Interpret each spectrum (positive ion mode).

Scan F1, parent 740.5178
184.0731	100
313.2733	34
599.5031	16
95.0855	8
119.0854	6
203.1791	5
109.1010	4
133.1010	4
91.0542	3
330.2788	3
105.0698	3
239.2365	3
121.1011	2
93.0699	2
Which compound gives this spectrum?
Ion formula C41H75NO8P+; adduct and structure open. Class: Glycerophospholipids. (p = 1.00). RT = 39.2 min.
Fragment ions: m/z 95.0855 C7H11+; m/z 119.0854 C9H11+; m/z 184.0731 C5H15NO4P+; m/z 203.1791 C15H23+; m/z 313.2733 C19H37O3+; m/z 599.5031 C39H67O4+ loss of C2H8NO4P

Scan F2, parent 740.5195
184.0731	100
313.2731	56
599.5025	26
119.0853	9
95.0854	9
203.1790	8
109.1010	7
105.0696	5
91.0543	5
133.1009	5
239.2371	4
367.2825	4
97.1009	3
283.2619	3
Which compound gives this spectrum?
Ion formula C41H75NO8P+; adduct and structure open. Class: Glycerophospholipids. (p = 1.00). RT = 40.3 min.
Fragment ions: m/z 91.0543 C7H7+; m/z 95.0854 C7H11+; m/z 105.0696 C8H9+; m/z 109.1010 C8H13+; m/z 119.0853 C9H11+; m/z 133.1009 C10H13+; m/z 184.0731 C5H15NO4P+; m/z 203.1790 C15H23+; m/z 239.2371 C16H31O+; m/z 313.2731 C19H37O3+; m/z 367.2825 C22H39O4+; m/z 599.5025 C39H67O4+ loss of C2H8NO4P

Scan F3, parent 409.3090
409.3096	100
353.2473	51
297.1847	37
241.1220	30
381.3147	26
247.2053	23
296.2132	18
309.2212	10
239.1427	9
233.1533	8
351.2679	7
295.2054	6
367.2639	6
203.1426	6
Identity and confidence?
Ion C28H41O2+, likely [M+H]+ of C28H40O2; structure open. (p = 0.78). RT = 40.6 min.
Fragment ions: m/z 203.1426 C14H19O+; m/z 233.1533 C15H21O2+ loss of C13H20; m/z 239.1427 C17H19O+ loss of C11H22O; m/z 241.1220 C16H17O2+ loss of C12H24; m/z 247.2053 C17H27O+ loss of C11H14O; m/z 295.2054 C21H27O+ loss of C7H14O; m/z 296.2132 C21H28O+•; m/z 297.1847 C20H25O2+ loss of C8H16; m/z 309.2212 C22H29O+ loss of C6H12O; m/z 351.2679 C25H35O+ loss of C3H6O; m/z 353.2473 C24H33O2+ loss of C4H8; m/z 367.2639 C25H35O2+ loss of C3H6; m/z 381.3147 C27H41O+ loss of CO; m/z 409.3096 C28H41O2+ (precursor)
Ranked candidates for C28H40O2 [M+H]+: CC(C)(C)C1=CC(=C2C=C(C(C)(C)C)C(=O)C(C(C)(C)C)=C2)C=C(C(C)(C)C)C1=O 32%; CCCCC1=CC(=C2C=C(CCCC)C(=O)C(CCCC)=C2)C=C(CCCC)C1=O 7%; CCC(C)C1=CC(=C2C=C(C(C)CC)C(=O)C(C(C)CC)=C2)C=C(C(C)CC)C1=O 6%; CC(C)(C)C1=CC(=C2C=C(C(C)(C)C)C(=O)C(C(C)(C)C)=C2)C(=O)C(C(C)(C)C)=C1 3%; none of these 52%

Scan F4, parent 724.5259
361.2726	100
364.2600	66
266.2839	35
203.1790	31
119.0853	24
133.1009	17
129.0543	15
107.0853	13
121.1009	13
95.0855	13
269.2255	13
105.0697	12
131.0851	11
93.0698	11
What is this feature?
Ion formula C41H75NO7P+; adduct and structure open. Class: Glycerophospholipids. (p = 1.00). RT = 42.8 min.
Fragment ions: m/z 93.0698 C7H9+; m/z 95.0855 C7H11+; m/z 105.0697 C8H9+; m/z 107.0853 C8H11+; m/z 119.0853 C9H11+; m/z 121.1009 C9H13+; m/z 129.0543 C6H9O3+; m/z 131.0851 C10H11+; m/z 133.1009 C10H13+; m/z 203.1790 C15H23+; m/z 266.2839 C18H36N+; m/z 269.2255 C20H29+; m/z 361.2726 C23H37O3+; m/z 364.2600 C18H39NO4P+

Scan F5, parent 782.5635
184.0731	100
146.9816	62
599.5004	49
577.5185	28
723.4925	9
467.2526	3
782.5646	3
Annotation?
Ion formula C42H82NNaO8P+; adduct and structure open. Class: Glycerophospholipids. (p = 0.97). RT = 43.4 min.
Fragment ions: m/z 146.9816 C2H5NaO4P+; m/z 723.4925 C39H73NaO8P+ loss of C3H9N; m/z 782.5646 C42H82NNaO8P+ (precursor)

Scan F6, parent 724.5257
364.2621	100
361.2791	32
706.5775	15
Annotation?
Ion formula C41H75NO7P+; adduct and structure open. Class: Glycerophospholipids. (p = 0.93). RT = 43.8 min

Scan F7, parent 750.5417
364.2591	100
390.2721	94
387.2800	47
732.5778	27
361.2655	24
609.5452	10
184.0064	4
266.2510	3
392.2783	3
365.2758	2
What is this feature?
Ion formula C43H77NO7P+; adduct and structure open. Class: Glycerophospholipids. (p = 0.98). RT = 44.4 min.
Fragment ions: m/z 364.2591 C18H39NO4P+

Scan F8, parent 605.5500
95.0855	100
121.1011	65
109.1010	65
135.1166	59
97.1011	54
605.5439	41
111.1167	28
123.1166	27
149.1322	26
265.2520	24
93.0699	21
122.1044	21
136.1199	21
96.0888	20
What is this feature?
Ion formula C39H73O4+; adduct and structure open. Class: Glycerolipids. (p = 1.00). RT = 45.1 min.
Fragment ions: m/z 93.0699 C7H9+; m/z 95.0855 C7H11+; m/z 97.1011 C7H13+; m/z 109.1010 C8H13+; m/z 111.1167 C8H15+; m/z 121.1011 C9H13+; m/z 123.1166 C9H15+; m/z 135.1166 C10H15+; m/z 149.1322 C11H17+; m/z 265.2520 C18H33O+; m/z 605.5439 C39H73O4+ (precursor)

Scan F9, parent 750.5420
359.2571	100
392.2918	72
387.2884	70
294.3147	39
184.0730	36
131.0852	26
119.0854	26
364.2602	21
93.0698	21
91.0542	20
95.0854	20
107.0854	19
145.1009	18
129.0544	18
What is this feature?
Ion formula C43H77NO7P+; adduct and structure open. Class: Glycerophospholipids. (p = 1.00). RT = 45.4 min.
Fragment ions: m/z 91.0542 C7H7+; m/z 93.0698 C7H9+; m/z 95.0854 C7H11+; m/z 107.0854 C8H11+; m/z 119.0854 C9H11+; m/z 129.0544 C6H9O3+; m/z 131.0852 C10H11+; m/z 145.1009 C11H13+; m/z 184.0730 C5H15NO4P+; m/z 294.3147 C20H40N+; m/z 359.2571 C23H35O3+; m/z 364.2602 C18H39NO4P+; m/z 387.2884 C25H39O3+; m/z 392.2918 C20H43NO4P+

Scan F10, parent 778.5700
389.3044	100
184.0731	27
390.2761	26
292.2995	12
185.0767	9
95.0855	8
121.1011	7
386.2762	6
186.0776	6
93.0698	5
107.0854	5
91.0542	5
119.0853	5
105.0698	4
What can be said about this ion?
Ion formula C45H81NO7P+; adduct and structure open. Class: Glycerophospholipids. (p = 0.96). RT = 47.2 min.
Fragment ions: m/z 91.0542 C7H7+; m/z 93.0698 C7H9+; m/z 95.0855 C7H11+; m/z 105.0698 C8H9+; m/z 107.0854 C8H11+; m/z 119.0853 C9H11+; m/z 121.1011 C9H13+; m/z 184.0731 C5H15NO4P+; m/z 292.2995 C20H38N+; m/z 389.3044 C25H41O3+; m/z 390.2761 C20H41NO4P+

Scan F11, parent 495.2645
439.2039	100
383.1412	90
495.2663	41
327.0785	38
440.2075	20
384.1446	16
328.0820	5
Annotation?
Ion formula C30H40O4P+; adduct and structure open. Class: Organic phosphoric acids and derivatives. (p = 1.00). RT = 47.2 min.
Fragment ions: m/z 327.0785 C18H16O4P+ loss of C12H24; m/z 383.1412 C22H24O4P+ loss of C8H16; m/z 439.2039 C26H32O4P+ loss of C4H8; m/z 495.2663 C30H40O4P+ (precursor)

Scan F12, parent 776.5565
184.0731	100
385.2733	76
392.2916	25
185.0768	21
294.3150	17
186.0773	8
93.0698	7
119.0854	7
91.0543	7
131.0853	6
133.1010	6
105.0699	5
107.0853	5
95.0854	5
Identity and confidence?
Ion formula C45H79NO7P+; adduct and structure open. (p = 0.99). RT = 47.3 min.
Fragment ions: m/z 91.0543 C7H7+; m/z 93.0698 C7H9+; m/z 95.0854 C7H11+; m/z 105.0699 C8H9+; m/z 107.0853 C8H11+; m/z 119.0854 C9H11+; m/z 131.0853 C10H11+; m/z 133.1010 C10H13+; m/z 184.0731 C5H15NO4P+; m/z 294.3150 C20H40N+; m/z 385.2733 C25H37O3+; m/z 392.2916 C20H43NO4P+

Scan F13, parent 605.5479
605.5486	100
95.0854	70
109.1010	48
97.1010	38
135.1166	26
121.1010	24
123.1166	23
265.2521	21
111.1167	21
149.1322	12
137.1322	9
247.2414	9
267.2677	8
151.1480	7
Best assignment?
Ion C39H73O4+, likely [M+H-H2O]+ of C39H74O5; structure open. Class: Glycerolipids. (p = 0.95). RT = 50.1 min.
Fragment ions: m/z 95.0854 C7H11+; m/z 97.1010 C7H13+; m/z 109.1010 C8H13+; m/z 111.1167 C8H15+; m/z 121.1010 C9H13+; m/z 123.1166 C9H15+; m/z 135.1166 C10H15+; m/z 137.1322 C10H17+; m/z 149.1322 C11H17+; m/z 151.1480 C11H19+; m/z 247.2414 C18H31+; m/z 265.2521 C18H33O+; m/z 267.2677 C18H35O+; m/z 605.5486 C39H73O4+ (precursor)

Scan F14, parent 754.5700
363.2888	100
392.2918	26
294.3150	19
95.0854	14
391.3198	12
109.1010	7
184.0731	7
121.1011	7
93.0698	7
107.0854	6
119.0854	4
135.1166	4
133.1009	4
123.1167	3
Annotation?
Ion formula C43H81NO7P+; adduct and structure open. Class: Glycerophospholipids. (p = 1.00). RT = 50.7 min.
Fragment ions: m/z 93.0698 C7H9+; m/z 95.0854 C7H11+; m/z 107.0854 C8H11+; m/z 109.1010 C8H13+; m/z 119.0854 C9H11+; m/z 121.1011 C9H13+; m/z 133.1009 C10H13+; m/z 135.1166 C10H15+; m/z 184.0731 C5H15NO4P+; m/z 294.3150 C20H40N+; m/z 363.2888 C23H39O3+; m/z 391.3198 C25H43O3+; m/z 392.2918 C20H43NO4P+

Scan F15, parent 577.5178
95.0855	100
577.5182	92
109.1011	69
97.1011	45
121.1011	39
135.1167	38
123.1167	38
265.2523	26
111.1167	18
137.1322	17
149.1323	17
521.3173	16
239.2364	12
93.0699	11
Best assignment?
Ion formula C37H69O4+; adduct and structure open. Class: Glycerolipids. (p = 1.00). RT = 51.2 min.
Fragment ions: m/z 93.0699 C7H9+; m/z 95.0855 C7H11+; m/z 97.1011 C7H13+; m/z 109.1011 C8H13+; m/z 111.1167 C8H15+; m/z 121.1011 C9H13+; m/z 123.1167 C9H15+; m/z 135.1167 C10H15+; m/z 137.1322 C10H17+; m/z 149.1323 C11H17+; m/z 239.2364 C16H31O+; m/z 265.2523 C18H33O+; m/z 577.5182 C37H69O4+ (precursor)

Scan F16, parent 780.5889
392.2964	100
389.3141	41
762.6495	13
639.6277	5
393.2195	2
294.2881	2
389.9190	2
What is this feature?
Ion formula C45H83NO7P+; adduct and structure open. Class: Glycerophospholipids. (p = 0.99). RT = 52.2 min.
Fragment ions: m/z 392.2964 C27H38NO+

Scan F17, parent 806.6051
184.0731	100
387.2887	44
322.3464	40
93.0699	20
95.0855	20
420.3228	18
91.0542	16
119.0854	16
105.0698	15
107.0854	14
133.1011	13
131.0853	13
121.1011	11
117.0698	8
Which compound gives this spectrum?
Ion formula C47H85NO7P+; adduct and structure open. Class: Glycerophospholipids. (p = 0.93). RT = 53.6 min.
Fragment ions: m/z 91.0542 C7H7+; m/z 93.0699 C7H9+; m/z 95.0855 C7H11+; m/z 105.0698 C8H9+; m/z 107.0854 C8H11+; m/z 117.0698 C9H9+; m/z 119.0854 C9H11+; m/z 121.1011 C9H13+; m/z 131.0853 C10H11+; m/z 133.1011 C10H13+; m/z 184.0731 C5H15NO4P+; m/z 322.3464 C22H44N+; m/z 387.2887 C25H39O3+; m/z 420.3228 C22H47NO4P+

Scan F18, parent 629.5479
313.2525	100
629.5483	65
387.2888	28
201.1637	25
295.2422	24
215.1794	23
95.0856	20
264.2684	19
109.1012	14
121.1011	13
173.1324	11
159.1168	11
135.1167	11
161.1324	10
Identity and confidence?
Ion formula C41H73O4+; adduct and structure open. Class: Glycerolipids. (p = 1.00). RT = 53.7 min.
Fragment ions: m/z 95.0856 C7H11+; m/z 109.1012 C8H13+; m/z 121.1011 C9H13+; m/z 135.1167 C10H15+; m/z 159.1168 C12H15+; m/z 161.1324 C12H17+; m/z 173.1324 C13H17+; m/z 201.1637 C15H21+; m/z 215.1794 C16H23+; m/z 295.2422 C22H31+; m/z 313.2525 C22H33O+; m/z 387.2888 C25H39O3+; m/z 629.5483 C41H73O4+ (precursor)

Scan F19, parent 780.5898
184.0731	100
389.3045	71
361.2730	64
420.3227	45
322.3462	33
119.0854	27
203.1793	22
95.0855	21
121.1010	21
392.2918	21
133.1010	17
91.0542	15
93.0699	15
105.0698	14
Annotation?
Ion formula C45H83NO7P+; adduct and structure open. Class: Glycerophospholipids. (p = 1.00). RT = 54.3 min.
Fragment ions: m/z 91.0542 C7H7+; m/z 93.0699 C7H9+; m/z 95.0855 C7H11+; m/z 105.0698 C8H9+; m/z 119.0854 C9H11+; m/z 121.1010 C9H13+; m/z 133.1010 C10H13+; m/z 184.0731 C5H15NO4P+; m/z 203.1793 C15H23+; m/z 322.3462 C22H44N+; m/z 361.2730 C23H37O3+; m/z 389.3045 C25H41O3+; m/z 392.2918 C20H43NO4P+; m/z 420.3227 C22H47NO4P+

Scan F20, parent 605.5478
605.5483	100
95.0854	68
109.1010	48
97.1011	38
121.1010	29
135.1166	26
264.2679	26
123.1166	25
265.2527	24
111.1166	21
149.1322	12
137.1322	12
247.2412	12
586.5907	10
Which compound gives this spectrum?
Ion C39H73O4+, likely [M+H-H2O]+ of C39H74O5; structure open. Class: Glycerolipids. (p = 0.94). RT = 54.7 min.
Fragment ions: m/z 95.0854 C7H11+; m/z 97.1011 C7H13+; m/z 109.1010 C8H13+; m/z 111.1166 C8H15+; m/z 121.1010 C9H13+; m/z 123.1166 C9H15+; m/z 135.1166 C10H15+; m/z 137.1322 C10H17+; m/z 149.1322 C11H17+; m/z 247.2412 C18H31+; m/z 265.2527 C18H33O+; m/z 605.5483 C39H73O4+ (precursor)

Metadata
Sample origin: Homo sapiens
MS platform: LTQ Orbitrap Velos
Preparation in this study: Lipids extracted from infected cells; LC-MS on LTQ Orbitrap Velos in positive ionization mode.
Sample metadata: strain: 2B4; material: cells; treatment: mock infection; method: lipidomics, positive ionization, LTQ Orbitrap Velos; dose: MOI 5; time: 60 h post-infection
Title: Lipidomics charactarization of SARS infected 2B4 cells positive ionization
